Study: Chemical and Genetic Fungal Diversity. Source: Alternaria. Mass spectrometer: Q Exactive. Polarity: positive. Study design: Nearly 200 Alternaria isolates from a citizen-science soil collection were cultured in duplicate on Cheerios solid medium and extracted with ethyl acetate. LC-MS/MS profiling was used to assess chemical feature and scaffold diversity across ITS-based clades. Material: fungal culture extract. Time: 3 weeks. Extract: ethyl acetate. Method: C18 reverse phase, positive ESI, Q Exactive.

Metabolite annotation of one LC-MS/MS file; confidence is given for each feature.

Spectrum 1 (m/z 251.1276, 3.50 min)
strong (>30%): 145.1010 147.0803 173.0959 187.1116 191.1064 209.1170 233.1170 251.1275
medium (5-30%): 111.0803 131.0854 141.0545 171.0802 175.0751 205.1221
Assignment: Ion formula C14H19O4+; adduct and structure open. Confidence 1.00.
Peaks:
  111.0803: C7H11O+
  131.0854: C10H11+
  141.0545: C7H9O3+
  145.1010: C11H13+
  147.0803: C10H11O+
  171.0802: C12H11O+
  173.0959: C12H13O+
  175.0751: C11H11O2+
  187.1116: C13H15O+
  191.1064: C12H15O2+
  205.1221: C13H17O2+
  209.1170: C12H17O3+
  233.1170: C14H17O3+
  251.1275: C14H19O4+ (precursor)

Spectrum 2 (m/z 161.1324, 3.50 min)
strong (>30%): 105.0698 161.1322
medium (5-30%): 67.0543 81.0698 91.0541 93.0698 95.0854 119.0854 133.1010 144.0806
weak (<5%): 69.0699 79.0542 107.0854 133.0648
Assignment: Ion formula C12H17+; adduct and structure open. Confidence 0.99.
Peaks:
  67.0543: C5H7+
  69.0699: C5H9+
  79.0542: C6H7+
  81.0698: C6H9+
  91.0541: C7H7+
  93.0698: C7H9+
  95.0854: C7H11+
  105.0698: C8H9+
  107.0854: C8H11+
  119.0854: C9H11+
  133.1010: C10H13+
  161.1322: C12H17+ (precursor)

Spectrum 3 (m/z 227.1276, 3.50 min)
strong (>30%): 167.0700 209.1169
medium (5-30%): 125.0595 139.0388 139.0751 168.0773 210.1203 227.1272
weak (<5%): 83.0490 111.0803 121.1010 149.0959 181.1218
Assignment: Ion formula C12H19O4+; adduct and structure open. Class: Pyrans. Confidence 1.00.
Peaks:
  125.0595: C7H9O2+
  139.0388: C7H7O3+
  139.0751: C8H11O2+
  167.0700: C9H11O3+
  209.1169: C12H17O3+
  227.1272: C12H19O4+ (precursor)

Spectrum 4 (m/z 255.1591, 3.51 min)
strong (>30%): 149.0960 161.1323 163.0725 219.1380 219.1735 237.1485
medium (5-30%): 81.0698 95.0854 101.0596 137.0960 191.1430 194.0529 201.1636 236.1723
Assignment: C14H23O4+; most likely C14H22O4 as [M+H]+. No structure assigned. Confidence 0.90.
Peaks:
  81.0698: C6H9+
  95.0854: C7H11+
  101.0596: C5H9O2+
  137.0960: C9H13O+
  149.0960: C10H13O+
  161.1323: C12H17+
  191.1430: C13H19O+
  219.1380: C14H19O2+
  237.1485: C14H21O3+

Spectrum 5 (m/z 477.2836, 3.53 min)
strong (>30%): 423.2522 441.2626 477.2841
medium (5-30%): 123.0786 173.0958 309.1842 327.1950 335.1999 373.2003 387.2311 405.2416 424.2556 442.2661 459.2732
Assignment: Ion formula C27H41O7+; adduct and structure open. Confidence 1.00.
Peaks:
  173.0958: C12H13O+
  327.1950: C21H27O3+
  373.2003: C22H29O5+
  387.2311: C27H31O2+
  405.2416: C27H33O3+
  423.2522: C27H35O4+
  441.2626: C27H37O5+
  459.2732: C27H39O6+
  477.2841: C27H41O7+ (precursor)

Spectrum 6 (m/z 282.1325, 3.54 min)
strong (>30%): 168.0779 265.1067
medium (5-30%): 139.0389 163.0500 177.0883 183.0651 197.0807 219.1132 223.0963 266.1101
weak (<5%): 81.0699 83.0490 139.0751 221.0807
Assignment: C14H20NO5+; most likely C14H16O5 as [M+NH4]+. No structure assigned. Confidence 0.94.
Possible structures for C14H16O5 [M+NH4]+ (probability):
  48% COc1cc(C(C)C2OC(=O)C=C2C)oc(=O)c1C
  3% Infectopyrone, COc1cc(C(C)=CC(C)=CC(=O)O)oc(=O)c1C
  49% none of these
Peaks:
  81.0699: C6H9+
  83.0490: C5H7O+
  139.0389: C7H7O3+
  139.0751: C8H11O2+
  168.0779: C9H12O3+•
  183.0651: C9H11O4+
  197.0807: C10H13O4+
  221.0807: C12H13O4+
  223.0963: C12H15O4+
  265.1067: C14H17O5+

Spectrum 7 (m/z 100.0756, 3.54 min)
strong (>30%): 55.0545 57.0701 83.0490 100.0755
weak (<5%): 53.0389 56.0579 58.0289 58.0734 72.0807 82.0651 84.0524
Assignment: Ion formula C5H10NO+; adduct and structure open. Confidence 1.00.
Peaks:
  55.0545: C4H7+
  57.0701: C4H9+
  72.0807: C4H10N+
  83.0490: C5H7O+
  100.0755: C5H10NO+ (precursor)

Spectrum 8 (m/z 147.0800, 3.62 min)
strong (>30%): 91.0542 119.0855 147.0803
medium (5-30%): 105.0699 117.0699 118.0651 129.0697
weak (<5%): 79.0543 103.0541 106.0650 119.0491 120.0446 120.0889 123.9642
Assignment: Ion formula C10H11O+; adduct and structure open. Confidence 1.00.
Peaks:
  79.0543: C6H7+
  91.0542: C7H7+
  103.0541: C8H7+
  105.0699: C8H9+
  117.0699: C9H9+
  119.0491: C8H7O+
  119.0855: C9H11+
  129.0697: C10H9+
  147.0803: C10H11O+ (precursor)

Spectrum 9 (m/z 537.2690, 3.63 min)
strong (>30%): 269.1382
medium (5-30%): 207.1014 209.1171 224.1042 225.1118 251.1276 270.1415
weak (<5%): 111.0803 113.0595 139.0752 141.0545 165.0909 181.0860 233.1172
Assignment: Ion formula C28H41O10+; adduct and structure open. Class: Pyrans. Confidence 0.99.
Peaks:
  141.0545: C7H9O3+
  207.1014: C12H15O3+
  209.1171: C12H17O3+
  225.1118: C12H17O4+
  251.1276: C14H19O4+
  269.1382: C14H21O5+

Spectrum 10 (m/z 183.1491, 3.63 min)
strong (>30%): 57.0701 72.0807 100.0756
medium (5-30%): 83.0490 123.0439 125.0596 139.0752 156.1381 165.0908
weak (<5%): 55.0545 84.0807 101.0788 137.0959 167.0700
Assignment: Ion formula C10H19N2O+; adduct and structure open. Confidence 1.00.
Peaks:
  57.0701: C4H9+
  72.0807: C4H10N+
  83.0490: C5H7O+
  100.0756: C5H10NO+
  156.1381: C9H18NO+

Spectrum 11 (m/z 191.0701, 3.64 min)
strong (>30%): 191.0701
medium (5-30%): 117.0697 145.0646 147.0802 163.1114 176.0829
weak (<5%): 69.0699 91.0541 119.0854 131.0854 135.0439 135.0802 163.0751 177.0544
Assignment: Ion formula C11H11O3+; adduct and structure open. Confidence 0.96.
Peaks:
  91.0541: C7H7+
  117.0697: C9H9+
  119.0854: C9H11+
  135.0439: C8H7O2+
  135.0802: C9H11O+
  145.0646: C10H9O+
  147.0802: C10H11O+
  163.0751: C10H11O2+
  177.0544: C10H9O3+
  191.0701: C11H11O3+ (precursor)

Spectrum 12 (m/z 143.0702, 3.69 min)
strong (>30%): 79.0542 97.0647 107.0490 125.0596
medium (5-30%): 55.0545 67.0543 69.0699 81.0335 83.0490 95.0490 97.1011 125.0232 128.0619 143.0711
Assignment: Ion formula C7H11O3+; adduct and structure open. Confidence 1.00.
Peaks:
  55.0545: C4H7+
  67.0543: C5H7+
  69.0699: C5H9+
  79.0542: C6H7+
  81.0335: C5H5O+
  83.0490: C5H7O+
  95.0490: C6H7O+
  97.0647: C6H9O+
  107.0490: C7H7O+
  125.0596: C7H9O2+
  143.0711: C7H11O3+ (precursor)

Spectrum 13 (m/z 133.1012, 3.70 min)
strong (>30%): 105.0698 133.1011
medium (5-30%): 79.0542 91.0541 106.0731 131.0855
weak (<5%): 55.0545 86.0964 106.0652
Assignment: Ion formula C10H13+; adduct and structure open. Confidence 1.00.
Peaks:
  79.0542: C6H7+
  91.0541: C7H7+
  105.0698: C8H9+
  133.1011: C10H13+ (precursor)

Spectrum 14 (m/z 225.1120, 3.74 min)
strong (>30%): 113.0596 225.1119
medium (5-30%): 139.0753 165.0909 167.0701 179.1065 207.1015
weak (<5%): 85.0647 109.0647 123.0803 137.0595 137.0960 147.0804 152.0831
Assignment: Ion formula C12H17O4+; adduct and structure open. Confidence 1.00.
Peaks:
  85.0647: C5H9O+
  109.0647: C7H9O+
  113.0596: C6H9O2+
  123.0803: C8H11O+
  137.0595: C8H9O2+
  137.0960: C9H13O+
  139.0753: C8H11O2+
  147.0804: C10H11O+
  152.0831: C9H12O2+•
  165.0909: C10H13O2+
  167.0701: C9H11O3+
  179.1065: C11H15O2+
  207.1015: C12H15O3+
  225.1119: C12H17O4+ (precursor)

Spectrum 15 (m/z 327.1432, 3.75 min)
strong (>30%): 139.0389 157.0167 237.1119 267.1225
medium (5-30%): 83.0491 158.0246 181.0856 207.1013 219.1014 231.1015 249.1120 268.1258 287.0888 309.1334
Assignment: C16H23O7+; most likely C16H22O7 as [M+H]+. No structure assigned. Confidence 0.96.
Peaks:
  83.0491: C5H7O+
  139.0389: C7H7O3+
  181.0856: C10H13O3+
  207.1013: C12H15O3+
  219.1014: C13H15O3+
  231.1015: C14H15O3+
  237.1119: C13H17O4+
  249.1120: C14H17O4+
  267.1225: C14H19O5+
  309.1334: C16H21O6+

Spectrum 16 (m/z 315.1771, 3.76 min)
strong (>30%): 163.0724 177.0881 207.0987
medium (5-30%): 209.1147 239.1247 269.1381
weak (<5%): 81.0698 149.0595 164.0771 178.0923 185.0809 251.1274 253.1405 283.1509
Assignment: Ion formula C12H23N6O4+; adduct and structure open. Another ion of the same compound would help confirm this. Confidence 0.95.
Peaks:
  163.0724: C6H7N6+
  209.1147: C8H13N6O+
  239.1247: C9H15N6O2+
  253.1405: C10H17N6O2+

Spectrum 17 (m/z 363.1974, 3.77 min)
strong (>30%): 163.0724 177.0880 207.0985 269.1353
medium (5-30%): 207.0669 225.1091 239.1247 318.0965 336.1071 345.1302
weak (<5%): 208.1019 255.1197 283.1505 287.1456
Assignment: C13H27N6O6+; most likely C13H26N6O6 as [M+H]+. No structure assigned. Class: Organonitrogen compounds. Confidence 0.93.
Possible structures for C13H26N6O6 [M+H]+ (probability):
  46% COCN(CO)c1nc(N(CO)COC)nc(N(COC)COC)n1
  23% COCN(COC)c1nc(N(CO)CO)nc(N(COC)COC)n1
  31% none of these
Peaks:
  163.0724: C6H7N6+
  177.0880: C7H9N6+
  269.1353: C10H17N6O3+
  283.1505: C11H19N6O3+
  287.1456: C10H19N6O4+

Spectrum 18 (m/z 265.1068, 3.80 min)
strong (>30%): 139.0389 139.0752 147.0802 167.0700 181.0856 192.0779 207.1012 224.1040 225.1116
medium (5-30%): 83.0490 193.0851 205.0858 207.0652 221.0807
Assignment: Ion formula C14H17O5+; adduct and structure open. Confidence 0.98.
Peaks:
  83.0490: C5H7O+
  139.0389: C7H7O3+
  139.0752: C8H11O2+
  147.0802: C10H11O+
  167.0700: C9H11O3+
  181.0856: C10H13O3+
  192.0779: C11H12O3+•
  193.0851: C11H13O3+
  205.0858: C12H13O3+
  207.0652: C11H11O4+
  207.1012: C12H15O3+
  221.0807: C12H13O4+
  224.1040: C12H16O4+•

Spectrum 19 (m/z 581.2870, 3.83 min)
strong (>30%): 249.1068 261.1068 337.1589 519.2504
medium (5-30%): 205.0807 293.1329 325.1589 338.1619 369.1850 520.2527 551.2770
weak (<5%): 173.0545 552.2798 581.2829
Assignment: Not annotated.

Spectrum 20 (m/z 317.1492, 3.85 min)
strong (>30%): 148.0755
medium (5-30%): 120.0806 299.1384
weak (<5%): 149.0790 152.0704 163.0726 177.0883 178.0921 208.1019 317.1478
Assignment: Tentative composition C17H21N2O4+. Confidence 0.81.
Peaks:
  120.0806: C8H10N+
  148.0755: C9H10NO+
  299.1384: C17H19N2O3+
  317.1478: C17H21N2O4+ (precursor)

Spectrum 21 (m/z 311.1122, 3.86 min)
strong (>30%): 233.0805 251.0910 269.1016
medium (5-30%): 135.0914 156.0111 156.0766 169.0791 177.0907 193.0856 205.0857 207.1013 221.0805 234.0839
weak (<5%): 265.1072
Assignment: C15H19O7+; most likely C15H18O7 as [M+H]+. No structure assigned. Confidence 0.97.
Peaks:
  177.0907: C11H13O2+
  193.0856: C11H13O3+
  205.0857: C12H13O3+
  207.1013: C12H15O3+
  221.0805: C12H13O4+
  233.0805: C13H13O4+
  251.0910: C13H15O5+
  265.1072: C14H17O5+
  269.1016: C13H17O6+

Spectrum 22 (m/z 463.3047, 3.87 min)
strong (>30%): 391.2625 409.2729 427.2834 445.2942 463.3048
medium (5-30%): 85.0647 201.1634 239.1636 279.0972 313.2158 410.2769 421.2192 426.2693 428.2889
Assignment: Ion formula C27H43O6+; adduct and structure open. Confidence 1.00.
Peaks:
  85.0647: C5H9O+
  201.1634: C15H21+
  239.1636: C14H23O3+
  313.2158: C21H29O2+
  391.2625: C27H35O2+
  409.2729: C27H37O3+
  427.2834: C27H39O4+
  445.2942: C27H41O5+
  463.3048: C27H43O6+ (precursor)

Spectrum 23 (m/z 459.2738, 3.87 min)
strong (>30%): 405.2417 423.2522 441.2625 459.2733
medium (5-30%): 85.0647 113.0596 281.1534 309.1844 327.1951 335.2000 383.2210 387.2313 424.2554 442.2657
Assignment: Ion formula C27H39O6+; adduct and structure open. Class: Steroids and steroid derivatives. Confidence 0.99.
Peaks:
  85.0647: C5H9O+
  113.0596: C6H9O2+
  281.1534: C19H21O2+
  309.1844: C21H25O2+
  327.1951: C21H27O3+
  383.2210: C24H31O4+
  387.2313: C27H31O2+
  405.2417: C27H33O3+
  423.2522: C27H35O4+
  441.2625: C27H37O5+
  459.2733: C27H39O6+ (precursor)

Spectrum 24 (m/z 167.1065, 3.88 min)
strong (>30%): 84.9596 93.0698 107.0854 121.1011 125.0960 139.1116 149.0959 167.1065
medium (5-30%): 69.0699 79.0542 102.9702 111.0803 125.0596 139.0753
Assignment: Ion formula C10H15O2+; adduct and structure open. Confidence 1.00.
Peaks:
  69.0699: C5H9+
  79.0542: C6H7+
  93.0698: C7H9+
  107.0854: C8H11+
  111.0803: C7H11O+
  125.0596: C7H9O2+
  125.0960: C8H13O+
  139.0753: C8H11O2+
  139.1116: C9H15O+
  149.0959: C10H13O+
  167.1065: C10H15O2+ (precursor)

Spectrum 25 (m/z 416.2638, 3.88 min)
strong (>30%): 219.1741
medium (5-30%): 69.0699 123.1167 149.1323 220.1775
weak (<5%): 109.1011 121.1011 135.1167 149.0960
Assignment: C21H38NO7+; most likely C21H34O7 as [M+NH4]+. No structure assigned. Confidence 0.93.
Peaks:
  69.0699: C5H9+
  123.1167: C9H15+
  149.1323: C11H17+
  219.1741: C15H23O+

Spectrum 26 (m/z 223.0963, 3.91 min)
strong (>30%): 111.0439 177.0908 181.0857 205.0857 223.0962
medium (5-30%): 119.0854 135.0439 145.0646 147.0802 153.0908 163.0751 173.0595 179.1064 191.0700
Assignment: Ion formula C12H15O4+; adduct and structure open. Confidence 1.00.
Peaks:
  111.0439: C6H7O2+
  119.0854: C9H11+
  135.0439: C8H7O2+
  145.0646: C10H9O+
  147.0802: C10H11O+
  153.0908: C9H13O2+
  163.0751: C10H11O2+
  173.0595: C11H9O2+
  177.0908: C11H13O2+
  179.1064: C11H15O2+
  181.0857: C10H13O3+
  191.0700: C11H11O3+
  205.0857: C12H13O3+
  223.0962: C12H15O4+ (precursor)

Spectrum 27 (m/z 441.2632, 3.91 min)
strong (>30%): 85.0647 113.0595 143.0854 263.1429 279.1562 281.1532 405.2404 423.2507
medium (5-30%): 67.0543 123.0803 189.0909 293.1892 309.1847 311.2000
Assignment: Ion formula C27H37O5+; adduct and structure open. Confidence 1.00.
Peaks:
  67.0543: C5H7+
  85.0647: C5H9O+
  113.0595: C6H9O2+
  123.0803: C8H11O+
  143.0854: C11H11+
  189.0909: C12H13O2+
  263.1429: C19H19O+
  281.1532: C19H21O2+
  293.1892: C21H25O+
  309.1847: C21H25O2+
  311.2000: C21H27O2+

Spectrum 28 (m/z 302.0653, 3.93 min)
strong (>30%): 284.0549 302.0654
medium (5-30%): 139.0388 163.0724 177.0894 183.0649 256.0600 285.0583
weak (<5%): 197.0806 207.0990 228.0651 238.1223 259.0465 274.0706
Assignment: C15H12NO6+; most likely C15H11NO6 as [M+H]+. No structure assigned. Confidence 0.95.
Peaks:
  139.0388: C7H7O3+
  228.0651: C13H10NO3+
  256.0600: C14H10NO4+
  284.0549: C15H10NO5+
  302.0654: C15H12NO6+ (precursor)

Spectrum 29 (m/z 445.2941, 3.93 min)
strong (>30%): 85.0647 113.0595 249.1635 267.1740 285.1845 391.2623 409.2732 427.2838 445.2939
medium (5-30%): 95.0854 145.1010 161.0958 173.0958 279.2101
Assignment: Ion formula C27H41O5+; adduct and structure open. Confidence 1.00.
Peaks:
  85.0647: C5H9O+
  95.0854: C7H11+
  113.0595: C6H9O2+
  145.1010: C11H13+
  161.0958: C11H13O+
  173.0958: C12H13O+
  267.1740: C19H23O+
  279.2101: C21H27+
  285.1845: C19H25O2+
  391.2623: C27H35O2+
  409.2732: C27H37O3+
  427.2838: C27H39O4+
  445.2939: C27H41O5+ (precursor)

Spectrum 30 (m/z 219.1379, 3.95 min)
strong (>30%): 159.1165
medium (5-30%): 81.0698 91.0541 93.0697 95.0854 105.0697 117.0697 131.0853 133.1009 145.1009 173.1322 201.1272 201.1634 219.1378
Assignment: Ion formula C14H19O2+; adduct and structure open. Confidence 1.00.
Peaks:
  81.0698: C6H9+
  91.0541: C7H7+
  93.0697: C7H9+
  95.0854: C7H11+
  105.0697: C8H9+
  117.0697: C9H9+
  131.0853: C10H11+
  133.1009: C10H13+
  145.1009: C11H13+
  159.1165: C12H15+
  173.1322: C13H17+
  201.1272: C14H17O+
  219.1378: C14H19O2+ (precursor)
